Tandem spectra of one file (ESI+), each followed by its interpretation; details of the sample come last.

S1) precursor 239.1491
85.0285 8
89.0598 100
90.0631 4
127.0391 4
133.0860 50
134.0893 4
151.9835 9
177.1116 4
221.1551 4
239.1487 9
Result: Likely formula C10H22O6 ([M+H]+, ion C10H23O6+). Confidence 0.95. Elutes at 0.6 min.
Peaks: 239.1487: C10H23O6+ (precursor) | 177.1116: C8H17O4+ loss of C2H6O2 | 133.0860: C6H13O3+ | 89.0598: C4H9O2+ | 85.0285: C4H5O2+
Candidates for C10H22O6 [M+H]+, with the chance of each: 0.35 pentaethylene glycol, OCCOCCOCCOCCOCCO | 0.65 other

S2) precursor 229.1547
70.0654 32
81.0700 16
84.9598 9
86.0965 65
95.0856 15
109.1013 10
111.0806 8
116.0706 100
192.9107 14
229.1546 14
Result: Likely formula C11H20N2O3 ([M+H]+, ion C11H21N2O3+). Class: Carboxylic acids and derivatives. Confidence 0.98. Elutes at 0.7 min.
Peaks: 229.1546: C11H21N2O3+ (precursor) | 116.0706: C5H10NO2+ | 111.0806: C7H11O+ | 109.1013: C8H13+ | 95.0856: C7H11+ | 86.0965: C5H12N+ | 81.0700: C6H9+ | 70.0654: C4H8N+
Candidates for C11H20N2O3 [M+H]+, with the chance of each: 0.13 H-Ile-Pro-OH, CCC(C)C(N)C(=O)N1CCCC1C(=O)O | 0.06 Leucylproline, CC(C)CC(N)C(=O)N1CCCC1C(=O)O | 0.81 other

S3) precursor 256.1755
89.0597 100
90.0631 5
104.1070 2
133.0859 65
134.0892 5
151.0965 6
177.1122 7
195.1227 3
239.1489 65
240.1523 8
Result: C10H22O6, seen as [M+NH4]+; assigned to pentaethylene glycol, OCCOCCOCCOCCOCCO. Class: Organooxygen compounds. Confidence 0.91. Elutes at 0.8 min.
Peaks: 239.1489: C10H23O6+ loss of NH3 | 177.1122: C8H17O4+ from *CCOCCOCCOCCO | 151.0965: C6H15O4+ from *OCCOCCOCCO | 133.0859: C6H13O3+ from *CCOCCOCCO | 89.0597: C4H9O2+ from *CCOCCO
Candidates for C10H22O6 [M+NH4]+, with the chance of each: 0.91 pentaethylene glycol, OCCOCCOCCOCCOCCO | 0.09 other

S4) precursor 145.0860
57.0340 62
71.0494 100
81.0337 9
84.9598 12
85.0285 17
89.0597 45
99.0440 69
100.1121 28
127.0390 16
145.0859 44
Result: The ion is C7H13O3+. Confidence 1.00. Elutes at 1.1 min.
Peaks: 145.0859: C7H13O3+ (precursor) | 99.0440: C5H7O2+ loss of C2H6O | 89.0597: C4H9O2+ loss of C3H4O | 85.0285: C4H5O2+ loss of C3H8O | 81.0337: C5H5O+ loss of C2H8O2 | 71.0494: C4H7O+ loss of C3H6O2 | 57.0340: C3H5O+ loss of C4H8O2

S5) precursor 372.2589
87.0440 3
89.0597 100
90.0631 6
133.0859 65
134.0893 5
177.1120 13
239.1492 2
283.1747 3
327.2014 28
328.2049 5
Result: Likely formula C16H34O8 ([M+NH4]+, ion C16H38NO8+). Class: Organooxygen compounds. Confidence 0.94. Elutes at 1.2 min.
Peaks: 327.2014: C14H31O8+ loss of C2H7N | 177.1120: C8H17O4+ | 133.0859: C6H13O3+ | 89.0597: C4H9O2+
Candidates for C16H34O8 [M+NH4]+, with the chance of each: 0.20 CCOCCOCCOCCOCCOCCOCCOCCO | 0.80 other

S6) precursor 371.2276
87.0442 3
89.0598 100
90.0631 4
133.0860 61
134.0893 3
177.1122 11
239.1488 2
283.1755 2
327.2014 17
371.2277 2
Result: C16H34O9, seen as [M+H]+; assigned to Octaethylene glycol, OCCOCCOCCOCCOCCOCCOCCOCCO. Class: Organooxygen compounds. Confidence 0.92. Elutes at 1.3 min.
Peaks: 371.2277: C16H35O9+ (precursor) | 327.2014: C14H31O8+ loss of C2H4O | 177.1122: C8H17O4+ from *CCOCCOCCOCCO | 133.0860: C6H13O3+ from *CCOCCOCCO | 89.0598: C4H9O2+ from *CCOCCO
Candidates for C16H34O9 [M+H]+, with the chance of each: 0.92 Octaethylene glycol, OCCOCCOCCOCCOCCOCCOCCOCCO | 0.08 other

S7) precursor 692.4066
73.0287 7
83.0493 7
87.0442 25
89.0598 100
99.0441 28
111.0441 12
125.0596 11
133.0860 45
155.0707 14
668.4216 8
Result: Likely formula C30H58O16 ([M+NH4]+, ion C30H62NO16+). Confidence 0.92. Elutes at 2.5 min.
Peaks: 155.0707: C8H11O3+ | 133.0860: C6H13O3+ | 125.0596: C7H9O2+ | 111.0441: C6H7O2+ | 99.0441: C5H7O2+ | 89.0598: C4H9O2+ | 87.0442: C4H7O2+ | 83.0493: C5H7O+ | 73.0287: C3H5O2+
Candidates for C30H58O16 [M+NH4]+, with the chance of each: 0.13 OCCOCCOCCOCCOCCOCCOC1COC2C(OCCOCCOCCOCCOCCOCCO)COC12 (in silico) | 0.05 O=C(O)CCCCC(=O)OCCOCCOCCOCCOCCOCCOCCOCCOCCOCCOCCOCCO | 0.03 O=C(CCCCC(=O)OCCOCCOCCOCCOCCOCCO)OCCOCCOCCOCCOCCOCCO (in silico) | 0.79 other

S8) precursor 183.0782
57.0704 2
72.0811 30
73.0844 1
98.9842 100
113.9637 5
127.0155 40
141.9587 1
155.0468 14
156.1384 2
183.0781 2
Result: C6H15O4P, seen as [M+H]+; assigned to Triethyl phosphate, CCOP(=O)(OCC)OCC. Class: Organic phosphoric acids and derivatives. Confidence 0.96. Elutes at 2.8 min.
Peaks: 183.0781: C6H16O4P+ (precursor) | 155.0468: C4H12O4P+ loss of C2H4 | 127.0155: C2H8O4P+ loss of C4H8 | 98.9842: H4O4P+ loss of C6H12
Candidates for C6H15O4P [M+H]+, with the chance of each: 0.96 Triethyl phosphate, CCOP(=O)(OCC)OCC | 0.04 other

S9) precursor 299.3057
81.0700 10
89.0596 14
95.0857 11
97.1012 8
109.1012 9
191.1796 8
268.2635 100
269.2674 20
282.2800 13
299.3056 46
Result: Likely formula C18H38N2O ([M+H]+, ion C18H39N2O+). Confidence 0.94. Elutes at 4.5 min.
Peaks: 299.3056: C18H39N2O+ (precursor) | 282.2800: C18H36NO+ loss of NH3 | 268.2635: C17H34NO+ loss of CH5N | 109.1012: C8H13+ | 97.1012: C7H13+ | 95.0857: C7H11+ | 81.0700: C6H9+
Candidates for C18H38N2O [M+H]+, with the chance of each: 0.50 N-[3-(methylamino)propyl]tetradecanamide, CCCCCCCCCCCCCC(=O)NCCCNC | 0.50 other

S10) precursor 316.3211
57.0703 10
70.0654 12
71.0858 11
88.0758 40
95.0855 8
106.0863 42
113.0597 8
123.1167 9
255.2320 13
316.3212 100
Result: The ion is C19H42NO2+. Confidence 1.00. Elutes at 4.7 min.
Peaks: 316.3212: C19H42NO2+ (precursor) | 123.1167: C9H15+ | 95.0855: C7H11+ | 71.0858: C5H11+ | 57.0703: C4H9+

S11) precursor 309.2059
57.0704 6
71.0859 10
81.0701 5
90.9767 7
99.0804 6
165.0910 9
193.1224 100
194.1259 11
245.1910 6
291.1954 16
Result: The ion is C18H29O4+. Confidence 0.99. Elutes at 5.1 min.
Peaks: 291.1954: C18H27O3+ loss of H2O | 245.1910: C17H25O+ loss of CH2O2 + H2O | 193.1224: C12H17O2+ | 165.0910: C10H13O2+ | 99.0804: C6H11O+ | 81.0701: C6H9+ | 71.0859: C5H11+ | 57.0704: C4H9+

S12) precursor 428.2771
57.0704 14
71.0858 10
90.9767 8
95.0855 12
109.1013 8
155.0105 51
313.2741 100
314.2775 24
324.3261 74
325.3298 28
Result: The ion is C21H43KNO5+. Another ion of the same compound would help confirm this. Confidence 0.92. Elutes at 5.6 min.
Peaks: 313.2741: C19H37O3+ | 155.0105: C5H8KO3+ | 109.1013: C8H13+ | 95.0855: C7H11+ | 71.0858: C5H11+ | 57.0704: C4H9+

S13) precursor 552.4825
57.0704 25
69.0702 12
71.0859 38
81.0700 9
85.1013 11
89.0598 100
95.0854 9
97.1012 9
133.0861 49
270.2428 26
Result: The ion is C30H66NO7+. Class: Organooxygen compounds. Confidence 0.99. Elutes at 7.5 min.
Peaks: 270.2428: C16H32NO2+ | 97.1012: C7H13+ | 95.0854: C7H11+ | 85.1013: C6H13+ | 81.0700: C6H9+ | 71.0859: C5H11+ | 69.0702: C5H9+ | 57.0704: C4H9+

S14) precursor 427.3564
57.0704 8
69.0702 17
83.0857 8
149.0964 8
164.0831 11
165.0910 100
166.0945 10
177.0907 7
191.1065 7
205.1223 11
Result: Likely formula C29H46O2 ([M+H]+, ion C29H47O2+). Class: Prenol lipids. Confidence 0.82. Elutes at 7.9 min.
Peaks: 205.1223: C13H17O2+ | 191.1065: C12H15O2+ | 177.0907: C11H13O2+ | 165.0910: C10H13O2+ | 164.0831: C10H12O2+• | 149.0964: C10H13O+ | 83.0857: C6H11+ | 69.0702: C5H9+ | 57.0704: C4H9+
Candidates for C29H46O2 [M+H]+, with the chance of each: 0.49 CC(C)=CCCC(C)=CCCC(C)CCCC1(C)CCc2c(C)c(O)c(C)c(C)c2O1 | 0.51 other

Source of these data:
Source: Homo sapiens
Acquired on: Q Exactive
Material: human milk
Keywords: Human milk, Breastmilk
Repository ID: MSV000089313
